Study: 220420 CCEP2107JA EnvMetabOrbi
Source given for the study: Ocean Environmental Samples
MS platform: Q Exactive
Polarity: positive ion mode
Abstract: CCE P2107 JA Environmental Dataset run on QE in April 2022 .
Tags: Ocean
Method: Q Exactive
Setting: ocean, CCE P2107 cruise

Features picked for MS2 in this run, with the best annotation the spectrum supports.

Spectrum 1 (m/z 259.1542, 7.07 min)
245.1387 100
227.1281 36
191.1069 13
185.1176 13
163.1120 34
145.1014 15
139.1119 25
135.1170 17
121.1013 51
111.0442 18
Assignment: Likely formula C13H22O5 ([M+H]+, ion C13H23O5+).
Annotated peaks: 245.1387: C12H21O5+; 227.1281: C12H19O4+; 191.1069: C12H15O2+; 185.1176: C10H17O3+; 163.1120: C11H15O+; 145.1014: C11H13+; 139.1119: C9H15O+; 135.1170: C10H15+; 121.1013: C9H13+; 111.0442: C6H7O2+

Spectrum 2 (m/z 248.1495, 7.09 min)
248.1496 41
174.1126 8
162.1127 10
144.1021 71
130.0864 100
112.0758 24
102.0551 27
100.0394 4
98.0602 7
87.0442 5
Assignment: Ion formula C11H22NO5+; adduct and structure open.
Annotated peaks: 248.1496: C11H22NO5+ (precursor); 174.1126: C8H16NO3+; 162.1127: C7H16NO3+; 144.1021: C7H14NO2+; 130.0864: C6H12NO2+; 112.0758: C6H10NO+; 102.0551: C4H8NO2+; 98.0602: C5H8NO+; 87.0442: C4H7O2+

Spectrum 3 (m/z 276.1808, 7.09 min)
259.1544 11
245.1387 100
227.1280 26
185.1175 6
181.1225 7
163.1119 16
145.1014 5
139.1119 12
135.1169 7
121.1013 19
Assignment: Ion formula C13H26NO5+; adduct and structure open.
Annotated peaks: 259.1544: C13H23O5+; 245.1387: C12H21O5+; 227.1280: C12H19O4+; 185.1175: C10H17O3+; 181.1225: C11H17O2+; 163.1119: C11H15O+; 145.1014: C11H13+; 139.1119: C9H15O+; 135.1169: C10H15+; 121.1013: C9H13+

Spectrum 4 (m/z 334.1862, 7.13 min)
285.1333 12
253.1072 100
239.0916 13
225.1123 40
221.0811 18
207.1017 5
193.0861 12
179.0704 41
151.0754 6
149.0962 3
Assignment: Likely formula C15H24O7 ([M+NH4]+, ion C15H28NO7+).
Annotated peaks: 285.1333: C14H21O6+; 253.1072: C13H17O5+; 239.0916: C12H15O5+; 225.1123: C12H17O4+; 221.0811: C12H13O4+; 207.1017: C12H15O3+; 179.0704: C10H11O3+; 151.0754: C9H11O2+

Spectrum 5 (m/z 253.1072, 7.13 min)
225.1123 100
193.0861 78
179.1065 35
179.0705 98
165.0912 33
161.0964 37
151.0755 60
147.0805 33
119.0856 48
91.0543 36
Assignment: Ion formula C13H17O5+; adduct and structure open.
Annotated peaks: 225.1123: C12H17O4+; 193.0861: C11H13O3+; 179.1065: C11H15O2+; 179.0705: C10H11O3+; 165.0912: C10H13O2+; 161.0964: C11H13O+; 151.0755: C9H11O2+; 147.0805: C10H11O+; 119.0856: C9H11+; 91.0543: C7H7+

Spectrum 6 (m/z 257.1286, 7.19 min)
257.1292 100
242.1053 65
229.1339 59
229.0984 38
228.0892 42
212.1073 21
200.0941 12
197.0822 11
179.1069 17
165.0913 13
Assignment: Ion formula C15H17N2O2+; adduct and structure open.
Annotated peaks: 257.1292: C15H17N2O2+ (precursor); 242.1053: C14H14N2O2+•; 229.1339: C14H17N2O+; 229.0984: C13H13N2O2+; 228.0892: C13H12N2O2+•; 212.1073: C14H14NO+; 200.0941: C12H12N2O+•; 179.1069: C11H15O2+; 165.0913: C10H13O2+

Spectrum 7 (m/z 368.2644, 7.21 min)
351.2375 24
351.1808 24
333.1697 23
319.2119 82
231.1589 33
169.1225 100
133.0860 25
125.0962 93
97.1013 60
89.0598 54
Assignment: Likely formula C17H34O7 ([M+NH4]+, ion C17H38NO7+).
Annotated peaks: 351.2375: C17H35O7+; 319.2119: C16H31O6+; 169.1225: C10H17O2+; 133.0860: C6H13O3+; 125.0962: C8H13O+; 97.1013: C7H13+; 89.0598: C4H9O2+

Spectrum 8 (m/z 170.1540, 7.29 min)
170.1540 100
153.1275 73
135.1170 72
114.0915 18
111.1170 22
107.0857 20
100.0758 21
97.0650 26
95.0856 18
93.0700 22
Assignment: Ion formula C10H20NO+; adduct and structure open.
Annotated peaks: 170.1540: C10H20NO+ (precursor); 153.1275: C10H17O+; 135.1170: C10H15+; 114.0915: C6H12NO+; 111.1170: C8H15+; 107.0857: C8H11+; 100.0758: C5H10NO+; 97.0650: C6H9O+; 95.0856: C7H11+; 93.0700: C7H9+

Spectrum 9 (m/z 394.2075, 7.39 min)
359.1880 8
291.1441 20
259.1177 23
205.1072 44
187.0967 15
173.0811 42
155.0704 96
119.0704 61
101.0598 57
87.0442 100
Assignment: Likely formula C17H28O9 ([M+NH4]+, ion C17H32NO9+). Class: Carboxylic acids and derivatives.
Annotated peaks: 291.1441: C13H23O7+; 259.1177: C12H19O6+; 205.1072: C9H17O5+; 187.0967: C9H15O4+; 173.0811: C8H13O4+; 155.0704: C8H11O3+; 119.0704: C5H11O3+; 101.0598: C5H9O2+; 87.0442: C4H7O2+

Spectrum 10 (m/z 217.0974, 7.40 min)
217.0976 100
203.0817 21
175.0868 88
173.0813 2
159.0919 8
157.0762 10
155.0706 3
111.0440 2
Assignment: Likely formula C12H12N2O2 ([M+H]+, ion C12H13N2O2+). Class: Diazanaphthalenes.
Annotated peaks: 217.0976: C12H13N2O2+ (precursor); 203.0817: C11H11N2O2+; 175.0868: C10H11N2O+; 159.0919: C10H11N2+; 157.0762: C10H9N2+

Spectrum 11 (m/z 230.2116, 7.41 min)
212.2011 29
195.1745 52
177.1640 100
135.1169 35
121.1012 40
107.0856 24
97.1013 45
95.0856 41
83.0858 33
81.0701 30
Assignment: Ion formula C13H28NO2+; adduct and structure open. Class: Fatty Acyls.
Annotated peaks: 212.2011: C13H26NO+; 195.1745: C13H23O+; 177.1640: C13H21+; 135.1169: C10H15+; 121.1012: C9H13+; 107.0856: C8H11+; 97.1013: C7H13+; 95.0856: C7H11+; 83.0858: C6H11+; 81.0701: C6H9+

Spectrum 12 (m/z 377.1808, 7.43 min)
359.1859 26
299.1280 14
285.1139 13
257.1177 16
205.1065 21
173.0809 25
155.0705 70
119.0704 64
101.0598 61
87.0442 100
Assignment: Likely formula C17H28O9 ([M+H]+, ion C17H29O9+).
Annotated peaks: 257.1177: C16H17O3+; 205.1065: C9H17O5+; 173.0809: C8H13O4+; 155.0705: C8H11O3+; 119.0704: C5H11O3+; 101.0598: C5H9O2+; 87.0442: C4H7O2+

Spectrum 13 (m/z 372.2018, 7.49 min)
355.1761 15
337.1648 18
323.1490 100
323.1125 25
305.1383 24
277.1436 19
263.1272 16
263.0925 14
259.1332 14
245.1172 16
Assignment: Likely formula C18H26O7 ([M+NH4]+, ion C18H30NO7+).
Annotated peaks: 355.1761: C18H27O7+; 337.1648: C18H25O6+; 323.1490: C17H23O6+; 305.1383: C17H21O5+; 277.1436: C16H21O4+; 263.1272: C15H19O4+; 259.1332: C16H19O3+; 245.1172: C15H17O3+

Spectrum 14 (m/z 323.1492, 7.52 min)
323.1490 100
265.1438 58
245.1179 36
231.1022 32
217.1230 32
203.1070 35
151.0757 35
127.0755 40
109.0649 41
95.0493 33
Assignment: Ion formula C17H23O6+; adduct and structure open.
Annotated peaks: 323.1490: C17H23O6+ (precursor); 265.1438: C15H21O4+; 245.1179: C15H17O3+; 231.1022: C14H15O3+; 217.1230: C14H17O2+; 203.1070: C13H15O2+; 151.0757: C9H11O2+; 127.0755: C7H11O2+; 109.0649: C7H9O+; 95.0493: C6H7O+

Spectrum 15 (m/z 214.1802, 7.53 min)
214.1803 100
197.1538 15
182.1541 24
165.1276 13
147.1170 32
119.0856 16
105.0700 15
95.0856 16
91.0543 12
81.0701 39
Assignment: Ion formula C12H24NO2+; adduct and structure open.
Annotated peaks: 214.1803: C12H24NO2+ (precursor); 197.1538: C12H21O2+; 182.1541: C11H20NO+; 165.1276: C11H17O+; 147.1170: C11H15+; 119.0856: C9H11+; 105.0700: C8H9+; 95.0856: C7H11+; 91.0543: C7H7+; 81.0701: C6H9+

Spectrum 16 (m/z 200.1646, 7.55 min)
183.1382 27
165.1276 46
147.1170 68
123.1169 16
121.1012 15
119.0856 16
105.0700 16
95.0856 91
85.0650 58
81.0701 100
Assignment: Ion formula C11H22NO2+; adduct and structure open.
Annotated peaks: 183.1382: C11H19O2+; 165.1276: C11H17O+; 147.1170: C11H15+; 123.1169: C9H15+; 121.1012: C9H13+; 119.0856: C9H11+; 105.0700: C8H9+; 95.0856: C7H11+; 85.0650: C5H9O+; 81.0701: C6H9+

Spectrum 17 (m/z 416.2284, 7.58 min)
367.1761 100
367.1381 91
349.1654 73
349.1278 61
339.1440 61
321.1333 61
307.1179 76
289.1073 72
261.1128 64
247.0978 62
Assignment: Likely formula C20H30O8 ([M+NH4]+, ion C20H34NO8+).
Annotated peaks: 367.1761: C19H27O7+; 349.1654: C19H25O6+; 339.1440: C17H23O7+; 321.1333: C17H21O6+

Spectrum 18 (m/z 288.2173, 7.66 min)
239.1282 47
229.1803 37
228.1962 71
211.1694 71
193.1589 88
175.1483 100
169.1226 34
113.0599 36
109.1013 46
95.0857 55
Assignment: Ion formula C15H30NO4+; adduct and structure open.
Annotated peaks: 229.1803: C13H25O3+; 228.1962: C13H26NO2+; 211.1694: C13H23O2+; 193.1589: C13H21O+; 175.1483: C13H19+; 169.1226: C10H17O2+; 113.0599: C6H9O2+; 109.1013: C8H13+; 95.0857: C7H11+

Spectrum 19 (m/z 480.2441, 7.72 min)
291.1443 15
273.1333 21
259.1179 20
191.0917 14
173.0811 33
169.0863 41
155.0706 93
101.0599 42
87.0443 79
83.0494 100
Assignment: Likely formula C21H34O11 ([M+NH4]+, ion C21H38NO11+). Class: Carboxylic acids and derivatives.
Annotated peaks: 291.1443: C13H23O7+; 273.1333: C13H21O6+; 259.1179: C12H19O6+; 191.0917: C8H15O5+; 173.0811: C8H13O4+; 169.0863: C9H13O3+; 155.0706: C8H11O3+; 101.0599: C5H9O2+; 87.0443: C4H7O2+; 83.0494: C5H7O+

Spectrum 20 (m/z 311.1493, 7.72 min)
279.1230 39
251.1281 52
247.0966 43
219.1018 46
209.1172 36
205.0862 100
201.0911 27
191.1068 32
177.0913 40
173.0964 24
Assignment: Ion formula C16H23O6+; adduct and structure open.
Annotated peaks: 279.1230: C15H19O5+; 251.1281: C14H19O4+; 247.0966: C14H15O4+; 219.1018: C13H15O3+; 209.1172: C12H17O3+; 205.0862: C12H13O3+; 201.0911: C13H13O2+; 191.1068: C12H15O2+; 177.0913: C11H13O2+; 173.0964: C12H13O+

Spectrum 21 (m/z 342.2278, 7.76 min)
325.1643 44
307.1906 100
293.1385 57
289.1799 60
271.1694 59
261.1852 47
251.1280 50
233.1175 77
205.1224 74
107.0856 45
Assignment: Likely formula C18H28O5 ([M+NH4]+, ion C18H32NO5+).
Annotated peaks: 307.1906: C18H27O4+; 289.1799: C18H25O3+; 271.1694: C18H23O2+; 261.1852: C17H25O2+; 107.0856: C8H11+

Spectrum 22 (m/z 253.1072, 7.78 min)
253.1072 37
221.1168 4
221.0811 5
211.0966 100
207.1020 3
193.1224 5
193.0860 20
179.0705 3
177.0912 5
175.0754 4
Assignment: Ion formula C13H17O5+; adduct and structure open.
Annotated peaks: 253.1072: C13H17O5+ (precursor); 221.0811: C12H13O4+; 211.0966: C11H15O4+; 193.0860: C11H13O3+; 177.0912: C11H13O2+; 175.0754: C11H11O2+

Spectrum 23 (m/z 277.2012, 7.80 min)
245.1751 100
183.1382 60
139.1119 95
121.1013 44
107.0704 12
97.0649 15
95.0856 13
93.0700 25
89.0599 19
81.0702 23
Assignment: Likely formula C14H28O5 ([M+H]+, ion C14H29O5+).
Annotated peaks: 245.1751: C13H25O4+; 183.1382: C11H19O2+; 139.1119: C9H15O+; 121.1013: C9H13+; 107.0704: C4H11O3+; 97.0649: C6H9O+; 95.0856: C7H11+; 93.0700: C7H9+; 89.0599: C4H9O2+; 81.0702: C6H9+

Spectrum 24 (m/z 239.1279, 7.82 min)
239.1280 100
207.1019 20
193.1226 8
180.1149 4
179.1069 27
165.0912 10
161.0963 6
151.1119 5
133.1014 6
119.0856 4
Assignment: Likely formula C13H18O4 ([M+H]+, ion C13H19O4+).
Annotated peaks: 239.1280: C13H19O4+ (precursor); 207.1019: C12H15O3+; 193.1226: C12H17O2+; 180.1149: C11H16O2+•; 179.1069: C11H15O2+; 165.0912: C10H13O2+; 161.0963: C11H13O+; 151.1119: C10H15O+; 133.1014: C10H13+; 119.0856: C9H11+

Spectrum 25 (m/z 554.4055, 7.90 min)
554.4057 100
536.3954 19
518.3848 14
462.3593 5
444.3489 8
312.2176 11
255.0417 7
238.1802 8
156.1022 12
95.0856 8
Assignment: Likely formula C31H55NO7 ([M+H]+, ion C31H56NO7+).
Annotated peaks: 554.4057: C31H56NO7+ (precursor); 536.3954: C31H54NO6+; 518.3848: C31H52NO5+; 462.3593: C28H48NO4+; 444.3489: C28H46NO3+; 312.2176: C17H30NO4+; 238.1802: C14H24NO2+; 156.1022: C8H14NO2+; 95.0856: C7H11+

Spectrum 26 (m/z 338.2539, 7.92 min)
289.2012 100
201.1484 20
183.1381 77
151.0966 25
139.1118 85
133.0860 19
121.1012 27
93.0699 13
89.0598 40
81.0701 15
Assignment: Likely formula C16H32O6 ([M+NH4]+, ion C16H36NO6+). Class: Fatty Acyls.
Annotated peaks: 289.2012: C15H29O5+; 183.1381: C11H19O2+; 151.0966: C6H15O4+; 139.1118: C9H15O+; 133.0860: C6H13O3+; 121.1012: C9H13+; 93.0699: C7H9+; 89.0598: C4H9O2+; 81.0701: C6H9+

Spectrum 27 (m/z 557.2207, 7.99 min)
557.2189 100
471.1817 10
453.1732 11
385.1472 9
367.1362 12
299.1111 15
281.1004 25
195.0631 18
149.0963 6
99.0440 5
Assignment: Likely formula C24H38O13 ([M+Na]+, ion C24H38NaO13+).
Candidates for C24H38O13 [M+Na]+, with the chance of each: CC(O)CC(=O)OC(C)CC(=O)OC(C)CC(=O)OC(C)CC(=O)OC(C)CC(=O)OC(C)CC(=O)O: 0.53; other: 0.47
Annotated peaks: 557.2189: C24H38NaO13+ (precursor); 453.1732: C20H30NaO10+; 385.1472: C16H26NaO9+; 367.1362: C16H24NaO8+; 299.1111: C12H20NaO7+; 281.1004: C12H18NaO6+; 195.0631: C8H12NaO4+; 149.0963: C10H13O+; 99.0440: C5H7O2+

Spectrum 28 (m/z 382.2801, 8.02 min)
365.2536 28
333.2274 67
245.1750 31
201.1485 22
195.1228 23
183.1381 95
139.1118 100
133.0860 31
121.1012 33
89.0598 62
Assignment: Likely formula C18H36O7 ([M+NH4]+, ion C18H40NO7+).
Annotated peaks: 365.2536: C18H37O7+; 333.2274: C17H33O6+; 201.1485: C11H21O3+; 195.1228: C8H19O5+; 183.1381: C11H19O2+; 139.1118: C9H15O+; 133.0860: C6H13O3+; 121.1012: C9H13+; 89.0598: C4H9O2+

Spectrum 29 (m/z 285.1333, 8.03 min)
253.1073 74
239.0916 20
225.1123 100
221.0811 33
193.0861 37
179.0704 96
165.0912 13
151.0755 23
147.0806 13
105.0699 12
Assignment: Ion formula C14H21O6+; adduct and structure open.
Annotated peaks: 253.1073: C13H17O5+; 239.0916: C12H15O5+; 225.1123: C12H17O4+; 221.0811: C12H13O4+; 193.0861: C11H13O3+; 179.0704: C10H11O3+; 165.0912: C10H13O2+; 151.0755: C9H11O2+; 147.0806: C10H11O+; 105.0699: C8H9+

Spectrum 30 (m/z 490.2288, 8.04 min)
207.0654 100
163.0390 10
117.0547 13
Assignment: Ion C22H36NO11+; neutral C22H32O11, RDBE 7; structure open.
Annotated peaks: 207.0654: C11H11O4+; 163.0390: C9H7O3+; 117.0547: C5H9O3+

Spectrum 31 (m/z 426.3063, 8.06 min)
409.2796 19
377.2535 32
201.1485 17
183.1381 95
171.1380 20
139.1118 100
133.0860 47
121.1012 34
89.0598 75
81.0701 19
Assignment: Likely formula C20H40O8 ([M+NH4]+, ion C20H44NO8+).
Candidates for C20H40O8 [M+NH4]+, with the chance of each: COC(=O)CCCCCCCCOCCOCCOCCOCCOCCO (in silico): 0.13; other: 0.87
Annotated peaks: 409.2796: C20H41O8+; 377.2535: C19H37O7+; 201.1485: C11H21O3+; 183.1381: C11H19O2+; 171.1380: C10H19O2+; 139.1118: C9H15O+; 133.0860: C6H13O3+; 121.1012: C9H13+; 89.0598: C4H9O2+; 81.0701: C6H9+

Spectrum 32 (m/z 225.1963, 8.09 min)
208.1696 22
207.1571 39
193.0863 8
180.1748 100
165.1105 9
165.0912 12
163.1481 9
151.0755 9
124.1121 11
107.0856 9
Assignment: Ion formula C13H25N2O+; adduct and structure open.
Annotated peaks: 208.1696: C13H22NO+; 180.1748: C12H22N+; 163.1481: C12H19+; 124.1121: C8H14N+; 107.0856: C8H11+

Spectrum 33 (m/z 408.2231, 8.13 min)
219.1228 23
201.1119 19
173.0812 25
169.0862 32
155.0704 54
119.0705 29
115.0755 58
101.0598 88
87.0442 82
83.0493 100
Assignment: Likely formula C18H30O9 ([M+NH4]+, ion C18H34NO9+).
Annotated peaks: 219.1228: C10H19O5+; 201.1119: C10H17O4+; 173.0812: C8H13O4+; 169.0862: C9H13O3+; 155.0704: C8H11O3+; 119.0705: C5H11O3+; 115.0755: C6H11O2+; 101.0598: C5H9O2+; 87.0442: C4H7O2+; 83.0493: C5H7O+

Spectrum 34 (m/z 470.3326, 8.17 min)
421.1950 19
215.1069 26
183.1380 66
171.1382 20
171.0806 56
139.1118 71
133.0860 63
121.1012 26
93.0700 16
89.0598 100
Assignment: Likely formula C22H44O9 ([M+NH4]+, ion C22H48NO9+).
Annotated peaks: 215.1069: C14H15O2+; 183.1380: C11H19O2+; 171.1382: C10H19O2+; 171.0806: C12H11O+; 139.1118: C9H15O+; 133.0860: C6H13O3+; 121.1012: C9H13+; 93.0700: C7H9+; 89.0598: C4H9O2+

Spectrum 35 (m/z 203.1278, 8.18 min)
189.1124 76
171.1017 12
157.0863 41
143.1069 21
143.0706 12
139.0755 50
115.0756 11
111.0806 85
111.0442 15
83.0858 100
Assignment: Likely formula C10H18O4 ([M+H]+, ion C10H19O4+).
Candidates for C10H18O4 [M+H]+, with the chance of each: 8-ethoxy-8-oxooctanoic acid, CCOC(=O)CCCCCCC(=O)O: 0.18; Dimethyl suberate, COC(=O)CCCCCCC(=O)OC: 0.13; Sebacic acid, O=C(O)CCCCCCCCC(=O)O: 0.09; COC(=O)CCCCCCCC(=O)O: 0.08; other: 0.52
Annotated peaks: 189.1124: C9H17O4+; 171.1017: C9H15O3+; 157.0863: C8H13O3+; 143.1069: C8H15O2+; 143.0706: C7H11O3+; 139.0755: C8H11O2+; 115.0756: C6H11O2+; 111.0806: C7H11O+; 111.0442: C6H7O2+; 83.0858: C6H11+

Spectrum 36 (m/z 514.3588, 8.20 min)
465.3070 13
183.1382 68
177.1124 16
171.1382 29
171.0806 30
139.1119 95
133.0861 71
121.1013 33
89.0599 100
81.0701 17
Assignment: Likely formula C24H48O10 ([M+NH4]+, ion C24H52NO10+).
Candidates for C24H48O10 [M+NH4]+, with the chance of each: COC(=O)CCCCCCCCOCCOCCOCCOCCOCCOCCOCCO (in silico): 0.10; other: 0.90
Annotated peaks: 465.3070: C23H45O9+; 183.1382: C11H19O2+; 177.1124: C8H17O4+; 171.1382: C10H19O2+; 171.0806: C12H11O+; 139.1119: C9H15O+; 133.0861: C6H13O3+; 121.1013: C9H13+; 89.0599: C4H9O2+; 81.0701: C6H9+

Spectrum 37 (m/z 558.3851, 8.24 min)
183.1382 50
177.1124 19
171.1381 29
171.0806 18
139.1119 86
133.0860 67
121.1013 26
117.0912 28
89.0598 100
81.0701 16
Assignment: Likely formula C26H52O11 ([M+NH4]+, ion C26H56NO11+).
Annotated peaks: 183.1382: C11H19O2+; 177.1124: C8H17O4+; 171.1381: C10H19O2+; 171.0806: C12H11O+; 139.1119: C9H15O+; 133.0860: C6H13O3+; 121.1013: C9H13+; 117.0912: C6H13O2+; 89.0598: C4H9O2+; 81.0701: C6H9+

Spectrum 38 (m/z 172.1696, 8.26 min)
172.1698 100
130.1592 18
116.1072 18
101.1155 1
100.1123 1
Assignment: Likely formula C10H21NO ([M+H]+, ion C10H22NO+).
Candidates for C10H21NO [M+H]+, with the chance of each: N,N-Dibutylacetamide, CCCCN(CCCC)C(C)=O: 0.29; other: 0.71
Annotated peaks: 172.1698: C10H22NO+ (precursor); 130.1592: C8H20N+; 116.1072: C6H14NO+; 100.1123: C6H14N+
